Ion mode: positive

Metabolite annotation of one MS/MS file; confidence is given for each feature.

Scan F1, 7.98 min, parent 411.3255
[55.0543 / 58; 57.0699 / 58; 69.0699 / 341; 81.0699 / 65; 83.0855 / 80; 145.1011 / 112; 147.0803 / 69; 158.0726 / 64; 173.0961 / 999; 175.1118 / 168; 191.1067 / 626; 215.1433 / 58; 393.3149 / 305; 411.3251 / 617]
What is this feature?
Composition C28H43O2+; not identified further.
Peak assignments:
- m/z 55.0543 C4H7+
- m/z 57.0699 C4H9+
- m/z 69.0699 C5H9+
- m/z 81.0699 C6H9+
- m/z 83.0855 C6H11+
- m/z 145.1011 C11H13+
- m/z 147.0803 C10H11O+
- m/z 173.0961 C12H13O+
- m/z 175.1118 C12H15O+
- m/z 191.1067 C12H15O2+
- m/z 215.1433 C15H19O+
- m/z 393.3149 C28H41O+ loss of H2O
- m/z 411.3251 precursor

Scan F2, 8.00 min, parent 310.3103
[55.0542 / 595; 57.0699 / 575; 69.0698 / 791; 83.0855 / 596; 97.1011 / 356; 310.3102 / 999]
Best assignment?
Composition C20H40NO+; not identified further.
Peak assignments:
- m/z 55.0542 C4H7+
- m/z 57.0699 C4H9+
- m/z 69.0698 C5H9+
- m/z 83.0855 C6H11+
- m/z 97.1011 C7H13+
- m/z 310.3102 precursor

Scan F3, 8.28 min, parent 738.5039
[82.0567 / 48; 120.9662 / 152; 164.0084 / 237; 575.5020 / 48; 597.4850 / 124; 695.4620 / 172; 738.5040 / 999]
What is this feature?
Likely formula C39H74NO8P ([M+Na]+, ion C39H74NNaO8P+).
Peak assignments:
- m/z 164.0084 C2H8NNaO4P+
- m/z 597.4850 C37H66NaO4+
- m/z 695.4620 C37H69NaO8P+ loss of C2H5N
- m/z 738.5040 precursor

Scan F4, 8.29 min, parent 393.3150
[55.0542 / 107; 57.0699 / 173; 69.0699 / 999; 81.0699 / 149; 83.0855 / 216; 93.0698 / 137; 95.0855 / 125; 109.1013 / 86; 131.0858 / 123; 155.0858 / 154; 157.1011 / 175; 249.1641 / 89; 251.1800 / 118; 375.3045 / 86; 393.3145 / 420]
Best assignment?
Composition C28H41O+; not identified further. Likely class: Steroids and steroid derivatives.
Peak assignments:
- m/z 55.0542 C4H7+
- m/z 57.0699 C4H9+
- m/z 69.0699 C5H9+
- m/z 81.0699 C6H9+
- m/z 83.0855 C6H11+
- m/z 93.0698 C7H9+
- m/z 95.0855 C7H11+
- m/z 109.1013 C8H13+
- m/z 131.0858 C10H11+
- m/z 155.0858 C12H11+
- m/z 157.1011 C12H13+
- m/z 249.1641 C19H21+
- m/z 251.1800 C19H23+
- m/z 375.3045 C28H39+ loss of H2O
- m/z 393.3145 precursor

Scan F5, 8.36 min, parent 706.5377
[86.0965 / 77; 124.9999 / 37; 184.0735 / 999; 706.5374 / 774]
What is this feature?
Likely formula C38H76NO8P ([M+H]+, ion C38H77NO8P+).
Peak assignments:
- m/z 86.0965 C5H12N+
- m/z 184.0735 C5H15NO4P+
- m/z 706.5374 precursor

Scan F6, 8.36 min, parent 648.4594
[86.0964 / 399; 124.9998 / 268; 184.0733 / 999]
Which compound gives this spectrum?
Lipid PC 26:1 (C34H66NO8P, [M+H]+); chains and positions are not fixed.
Peak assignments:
- m/z 86.0964 C5H12N+
- m/z 124.9998 C2H6O4P+
- m/z 184.0733 C5H15NO4P+

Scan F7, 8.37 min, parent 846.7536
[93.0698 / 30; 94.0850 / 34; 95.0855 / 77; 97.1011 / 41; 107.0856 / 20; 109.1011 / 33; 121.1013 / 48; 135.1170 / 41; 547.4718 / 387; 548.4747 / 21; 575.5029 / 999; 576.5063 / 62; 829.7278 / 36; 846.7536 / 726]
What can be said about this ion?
Level 3: TG 50:3 | C53H96O6 | [M+NH4]+.
Peak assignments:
- m/z 95.0855 C7H11+
- m/z 97.1011 C7H13+
- m/z 121.1013 C9H13+
- m/z 135.1170 C10H15+
- m/z 547.4718 C35H63O4+
- m/z 575.5029 C37H67O4+
- m/z 846.7536 precursor

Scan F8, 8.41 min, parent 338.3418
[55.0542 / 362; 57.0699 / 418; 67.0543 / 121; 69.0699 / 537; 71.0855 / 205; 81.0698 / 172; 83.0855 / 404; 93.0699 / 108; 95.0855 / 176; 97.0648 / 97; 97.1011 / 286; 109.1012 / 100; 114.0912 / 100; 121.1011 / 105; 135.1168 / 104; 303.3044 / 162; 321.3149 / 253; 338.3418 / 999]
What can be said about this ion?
FA 22:1 amide, C22H43NO, [M+H]+ (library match).
Peak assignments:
- m/z 55.0542 C4H7+
- m/z 57.0699 C4H9+
- m/z 67.0543 C5H7+
- m/z 69.0699 C5H9+
- m/z 71.0855 C5H11+
- m/z 81.0698 C6H9+
- m/z 83.0855 C6H11+
- m/z 93.0699 C7H9+
- m/z 95.0855 C7H11+
- m/z 97.0648 C6H9O+
- m/z 97.1011 C7H13+
- m/z 109.1012 C8H13+
- m/z 114.0912 C6H12NO+
- m/z 121.1011 C9H13+
- m/z 135.1168 C10H15+
- m/z 303.3044 C22H39+ loss of H2O + NH3
- m/z 321.3149 C22H41O+ loss of NH3
- m/z 338.3418 precursor

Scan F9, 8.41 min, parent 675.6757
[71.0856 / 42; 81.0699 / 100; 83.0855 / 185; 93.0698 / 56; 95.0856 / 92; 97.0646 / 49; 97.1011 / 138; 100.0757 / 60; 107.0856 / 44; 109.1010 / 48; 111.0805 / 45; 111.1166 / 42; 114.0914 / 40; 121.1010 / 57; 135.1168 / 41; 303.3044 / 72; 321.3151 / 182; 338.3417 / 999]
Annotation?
Composition C44H87N2O2+; not identified further.
Peak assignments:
- m/z 71.0856 C5H11+
- m/z 81.0699 C6H9+
- m/z 83.0855 C6H11+
- m/z 93.0698 C7H9+
- m/z 95.0856 C7H11+
- m/z 97.0646 C6H9O+
- m/z 97.1011 C7H13+
- m/z 100.0757 C5H10NO+
- m/z 107.0856 C8H11+
- m/z 109.1010 C8H13+
- m/z 111.0805 C7H11O+
- m/z 111.1166 C8H15+
- m/z 114.0914 C6H12NO+
- m/z 121.1010 C9H13+
- m/z 135.1168 C10H15+
- m/z 303.3044 C22H39+
- m/z 321.3151 C22H41O+
- m/z 338.3417 C22H44NO+

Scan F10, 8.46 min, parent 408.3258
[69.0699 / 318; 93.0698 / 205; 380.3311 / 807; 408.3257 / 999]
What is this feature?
Composition C28H42NO+; not identified further.
Peak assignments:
- m/z 69.0699 C5H9+
- m/z 93.0698 C7H9+
- m/z 380.3311 C27H42N+ loss of CO
- m/z 408.3257 precursor

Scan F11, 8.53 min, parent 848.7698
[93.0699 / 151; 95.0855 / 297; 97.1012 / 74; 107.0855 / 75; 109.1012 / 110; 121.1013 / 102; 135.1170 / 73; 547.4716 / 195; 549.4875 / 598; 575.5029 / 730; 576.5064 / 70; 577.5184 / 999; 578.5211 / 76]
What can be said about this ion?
Lipid: TG 50:2 (C53H98O6, [M+NH4]+). Only the total of carbons and double bonds is known.
Peak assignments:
- m/z 93.0699 C7H9+
- m/z 95.0855 C7H11+
- m/z 97.1012 C7H13+
- m/z 107.0855 C8H11+
- m/z 109.1012 C8H13+
- m/z 121.1013 C9H13+
- m/z 135.1170 C10H15+
- m/z 547.4716 C35H63O4+
- m/z 549.4875 C35H65O4+
- m/z 575.5029 C37H67O4+
- m/z 577.5184 C37H69O4+

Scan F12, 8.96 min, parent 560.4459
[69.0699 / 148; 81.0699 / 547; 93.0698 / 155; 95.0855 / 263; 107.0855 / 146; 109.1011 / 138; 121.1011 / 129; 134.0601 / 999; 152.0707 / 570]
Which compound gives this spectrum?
Ion formula probably C38H58NO2+.
Peak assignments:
- m/z 69.0699 C5H9+
- m/z 81.0699 C6H9+
- m/z 93.0698 C7H9+
- m/z 95.0855 C7H11+
- m/z 107.0855 C8H11+
- m/z 109.1011 C8H13+
- m/z 121.1011 C9H13+
- m/z 134.0601 C8H8NO+
- m/z 152.0707 C8H10NO2+

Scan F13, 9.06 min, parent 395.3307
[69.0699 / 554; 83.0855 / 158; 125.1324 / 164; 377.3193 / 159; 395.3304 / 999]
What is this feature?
Composition C28H43O+; not identified further.
Peak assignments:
- m/z 69.0699 C5H9+
- m/z 83.0855 C6H11+
- m/z 125.1324 C9H17+
- m/z 377.3193 C28H41+ loss of H2O
- m/z 395.3304 precursor
Ranked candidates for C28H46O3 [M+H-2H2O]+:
- Cerevisterol, CC(C)C(C)C=CC(C)C1CCC2C3=CC(O)C4(O)CC(O)CCC4(C)C3CCC21C: 18%
- ergosta-7,22-dien-2beta,3alpha,9alpha-triol, CC(C)C(C)C=CC(C)C1CCC2C3=CCC4CC(O)C(O)CC4(C)C3(O)CCC21C: 4%
- other: 78%

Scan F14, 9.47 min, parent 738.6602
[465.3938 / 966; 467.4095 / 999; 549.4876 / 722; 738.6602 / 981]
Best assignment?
Likely formula C45H84O6 ([M+NH4]+, ion C45H88NO6+). Likely class: Glycerolipids.
Peak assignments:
- m/z 465.3938 C29H53O4+
- m/z 467.4095 C29H55O4+
- m/z 549.4876 C35H65O4+
- m/z 738.6602 precursor

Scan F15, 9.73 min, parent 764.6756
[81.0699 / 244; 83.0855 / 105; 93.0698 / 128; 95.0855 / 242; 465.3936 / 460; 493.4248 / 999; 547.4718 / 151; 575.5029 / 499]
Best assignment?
Lipid: TG 44:2 (C47H86O6, [M+NH4]+).
Peak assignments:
- m/z 81.0699 C6H9+
- m/z 83.0855 C6H11+
- m/z 93.0698 C7H9+
- m/z 95.0855 C7H11+
- m/z 465.3936 C29H53O4+
- m/z 493.4248 C31H57O4+
- m/z 547.4718 C35H63O4+
- m/z 575.5029 C37H67O4+

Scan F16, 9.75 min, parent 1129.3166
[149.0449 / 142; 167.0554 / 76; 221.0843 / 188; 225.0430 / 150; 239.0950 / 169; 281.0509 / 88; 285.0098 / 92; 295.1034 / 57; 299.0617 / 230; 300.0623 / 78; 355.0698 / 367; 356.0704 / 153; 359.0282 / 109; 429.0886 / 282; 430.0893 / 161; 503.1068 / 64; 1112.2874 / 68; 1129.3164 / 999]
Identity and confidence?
Unknown.

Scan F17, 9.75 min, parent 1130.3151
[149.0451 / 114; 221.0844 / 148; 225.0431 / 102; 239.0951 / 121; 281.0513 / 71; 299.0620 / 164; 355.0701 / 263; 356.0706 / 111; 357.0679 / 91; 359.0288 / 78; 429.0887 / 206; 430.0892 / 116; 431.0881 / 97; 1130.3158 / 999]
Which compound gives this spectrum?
Unknown.

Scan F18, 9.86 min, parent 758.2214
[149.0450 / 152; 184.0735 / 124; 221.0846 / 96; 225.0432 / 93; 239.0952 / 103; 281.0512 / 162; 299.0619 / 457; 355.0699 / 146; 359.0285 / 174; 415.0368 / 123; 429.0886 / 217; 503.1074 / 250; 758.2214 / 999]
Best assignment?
No annotation.

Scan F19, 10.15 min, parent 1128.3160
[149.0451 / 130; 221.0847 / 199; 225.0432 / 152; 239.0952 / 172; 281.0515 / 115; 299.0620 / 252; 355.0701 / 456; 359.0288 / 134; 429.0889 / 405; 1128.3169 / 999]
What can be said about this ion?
Unassigned.

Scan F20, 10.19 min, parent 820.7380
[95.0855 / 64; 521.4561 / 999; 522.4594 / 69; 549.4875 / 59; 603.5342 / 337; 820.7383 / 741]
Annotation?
triacylglycerol; TG 48:2; C51H94O6; [M+NH4]+.
Peak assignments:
- m/z 95.0855 C7H11+
- m/z 521.4561 C33H61O4+
- m/z 549.4875 C35H65O4+
- m/z 603.5342 C39H71O4+
- m/z 820.7383 precursor

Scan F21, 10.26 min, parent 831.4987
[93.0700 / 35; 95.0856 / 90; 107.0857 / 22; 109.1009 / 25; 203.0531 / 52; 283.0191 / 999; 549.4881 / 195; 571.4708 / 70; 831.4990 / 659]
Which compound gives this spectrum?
Likely formula C41H77O13P ([M+Na]+, ion C41H77NaO13P+).
Peak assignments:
- m/z 95.0856 C7H11+
- m/z 203.0531 C6H12NaO6+
- m/z 283.0191 C6H13NaO9P+
- m/z 549.4881 C35H65O4+
- m/z 831.4990 precursor

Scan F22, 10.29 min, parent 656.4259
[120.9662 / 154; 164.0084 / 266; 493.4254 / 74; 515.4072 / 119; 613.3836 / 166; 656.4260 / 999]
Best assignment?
Likely formula C33H64NO8P ([M+Na]+, ion C33H64NNaO8P+).
Peak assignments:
- m/z 164.0084 C2H8NNaO4P+
- m/z 493.4254 C31H57O4+
- m/z 515.4072 C31H56NaO4+
- m/z 613.3836 C31H59NaO8P+ loss of C2H5N
- m/z 656.4260 precursor

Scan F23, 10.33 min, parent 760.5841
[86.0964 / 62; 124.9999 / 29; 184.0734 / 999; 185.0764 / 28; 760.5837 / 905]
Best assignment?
Likely formula C42H82NO8P ([M+H]+, ion C42H83NO8P+).
Peak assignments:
- m/z 86.0964 C5H12N+
- m/z 184.0734 C5H15NO4P+
- m/z 760.5837 precursor

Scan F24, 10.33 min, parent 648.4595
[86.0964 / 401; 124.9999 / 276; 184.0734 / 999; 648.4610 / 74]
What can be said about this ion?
Lipid PC 26:1 (C34H66NO8P, [M+H]+); chains and positions are not fixed.
Peak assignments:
- m/z 86.0964 C5H12N+
- m/z 124.9999 C2H6O4P+
- m/z 184.0734 C5H15NO4P+
- m/z 648.4610 precursor

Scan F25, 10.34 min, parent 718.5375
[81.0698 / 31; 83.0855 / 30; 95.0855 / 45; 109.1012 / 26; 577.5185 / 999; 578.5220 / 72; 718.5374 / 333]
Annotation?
Lipid: PE 34:1 (C39H76NO8P, [M+H]+). Only the total of carbons and double bonds is known.
Peak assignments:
- m/z 95.0855 C7H11+
- m/z 577.5185 C37H69O4+
- m/z 718.5374 precursor

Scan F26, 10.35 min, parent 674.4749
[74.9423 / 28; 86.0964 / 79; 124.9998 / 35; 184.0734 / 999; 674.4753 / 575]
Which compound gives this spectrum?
Lipid PC 28:2 (C36H68NO8P, [M+H]+); chains and positions are not fixed.
Peak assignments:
- m/z 86.0964 C5H12N+
- m/z 184.0734 C5H15NO4P+
- m/z 674.4753 precursor

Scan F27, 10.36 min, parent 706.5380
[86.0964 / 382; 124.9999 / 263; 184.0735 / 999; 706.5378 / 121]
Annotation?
Likely formula C38H76NO8P ([M+H]+, ion C38H77NO8P+).
Peak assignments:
- m/z 86.0964 C5H12N+
- m/z 124.9999 C2H6O4P+
- m/z 184.0735 C5H15NO4P+
- m/z 706.5378 precursor

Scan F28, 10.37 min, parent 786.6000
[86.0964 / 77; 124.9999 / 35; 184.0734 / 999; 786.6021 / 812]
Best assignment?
Composition C44H85NO8P+; not identified further.
Peak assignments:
- m/z 86.0964 C5H12N+
- m/z 184.0734 C5H15NO4P+
- m/z 786.6021 precursor

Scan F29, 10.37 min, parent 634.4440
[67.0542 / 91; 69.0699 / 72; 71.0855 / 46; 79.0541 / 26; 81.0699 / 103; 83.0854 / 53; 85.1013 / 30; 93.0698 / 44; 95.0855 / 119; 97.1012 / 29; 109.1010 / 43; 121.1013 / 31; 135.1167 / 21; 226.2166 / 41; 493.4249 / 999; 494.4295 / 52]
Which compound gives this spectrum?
PE 28:1, C33H64NO8P, [M+H]+; phosphatidylethanolamine by its class-specific fragments.
Peak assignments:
- m/z 67.0542 C5H7+
- m/z 69.0699 C5H9+
- m/z 71.0855 C5H11+
- m/z 81.0699 C6H9+
- m/z 83.0854 C6H11+
- m/z 93.0698 C7H9+
- m/z 95.0855 C7H11+
- m/z 109.1010 C8H13+
- m/z 226.2166 C14H28NO+
- m/z 493.4249 C31H57O4+

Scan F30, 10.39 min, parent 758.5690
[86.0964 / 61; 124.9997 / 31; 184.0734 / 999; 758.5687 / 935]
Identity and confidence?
Lipid PC 34:2 (C42H80NO8P, [M+H]+); chains and positions are not fixed.
Peak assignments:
- m/z 86.0964 C5H12N+
- m/z 184.0734 C5H15NO4P+
- m/z 758.5687 precursor

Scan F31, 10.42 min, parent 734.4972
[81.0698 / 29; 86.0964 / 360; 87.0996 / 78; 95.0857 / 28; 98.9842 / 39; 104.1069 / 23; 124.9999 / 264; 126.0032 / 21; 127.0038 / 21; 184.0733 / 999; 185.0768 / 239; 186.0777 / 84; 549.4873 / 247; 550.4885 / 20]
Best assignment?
Likely formula C38H72NO10P ([M+H]+, ion C38H73NO10P+).
Peak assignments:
- m/z 86.0964 C5H12N+
- m/z 124.9999 C2H6O4P+
- m/z 184.0733 C5H15NO4P+
- m/z 549.4873 C35H65O4+
